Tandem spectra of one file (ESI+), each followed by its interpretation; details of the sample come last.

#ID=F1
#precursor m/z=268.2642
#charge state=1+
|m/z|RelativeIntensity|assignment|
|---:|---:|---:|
|55.055|28|C4H7+|
|56.050|68|C3H6N+|
|57.070|28|C4H9+|
|58.029|15|C2H4NO+|
|60.045|12|C2H6NO+|
|67.054|40|C5H7+|
|69.070|42|C5H9+|
|71.086|19|C5H11+|
|79.054|18|C6H7+|
|81.070|39|C6H9+|
|82.065|12|C5H8N+|
|83.086|38|C6H11+|
|93.070|25|C7H9+|
|95.086|45|C7H11+|
|97.101|25|C7H13+|
|107.086|20|C8H11+|
|109.101|18|C8H13+|
|121.102|16|C9H13+|
|135.117|15|C10H15+|
|238.254|117|C16H32N+ loss of CH2O|
|250.254|84|C17H32N+ loss of H2O|
|268.264|999|precursor|
//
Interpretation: The ion is C17H34NO+. tR 4.8 min. Collision energy 30.

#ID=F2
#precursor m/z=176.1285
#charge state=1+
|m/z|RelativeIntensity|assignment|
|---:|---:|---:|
|73.029|74|C3H5O2+|
|81.034|77|C5H5O+ loss of C3H13NO2|
|117.055|999|C5H9O3+ loss of C3H9N|
|176.129|641|precursor|
//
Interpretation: The ion is C8H18NO3+. tR 4.8 min. Collision energy 30.

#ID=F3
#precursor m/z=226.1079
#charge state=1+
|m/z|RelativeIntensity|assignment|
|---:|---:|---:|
|56.050|23||
|81.034|37||
|100.076|112|C5H10NO+|
|109.029|999|C6H5O2+|
|226.108|280|precursor|
//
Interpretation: Ion C11H16NO4+, likely [M+H]+ of C11H15NO4; structure open. tR 5.0 min. Collision energy 30.
Structure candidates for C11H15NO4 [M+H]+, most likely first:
- Cc1cc(C(=O)N2CCOC(CO)C2)co1 23%
- Cc1cc(C(=O)N2CCOCC2CO)co1 4%
- not listed 73%

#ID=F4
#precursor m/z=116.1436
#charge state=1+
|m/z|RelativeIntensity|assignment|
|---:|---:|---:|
|53.892|33||
|71.924|33||
|72.081|41|C4H10N+ loss of C3H8|
|74.097|781|C4H12N+ loss of C3H6|
|98.097|51||
|116.144|999|precursor|
//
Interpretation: Ion C7H18N+, likely [M+H]+ of C7H17N; structure open. Likely class: Organonitrogen compounds. tR 5.0 min. Collision energy 30.
Structure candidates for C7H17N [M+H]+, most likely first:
- N-methyl-N-propylpropan-1-amine, CCCN(C)CCC 7%
- CCCN(CC)CC 4%
- not listed 89%

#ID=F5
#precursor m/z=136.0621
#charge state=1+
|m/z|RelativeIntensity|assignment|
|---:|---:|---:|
|94.040|7|C4H4N3+ loss of CH2N2|
|119.036|19|C5H3N4+ loss of NH3|
|136.062|999|precursor|
//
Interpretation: The ion is C5H6N5+. tR 4.8 min. Collision energy 30.

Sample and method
Organism: Homo sapiens
MS platform: Thermo Q Exactive Plus Orbitrap
This injection: time: time point 2; material: jejunum lumen supernatant; method: HILIC, positive mode; factor: Time point 2
Data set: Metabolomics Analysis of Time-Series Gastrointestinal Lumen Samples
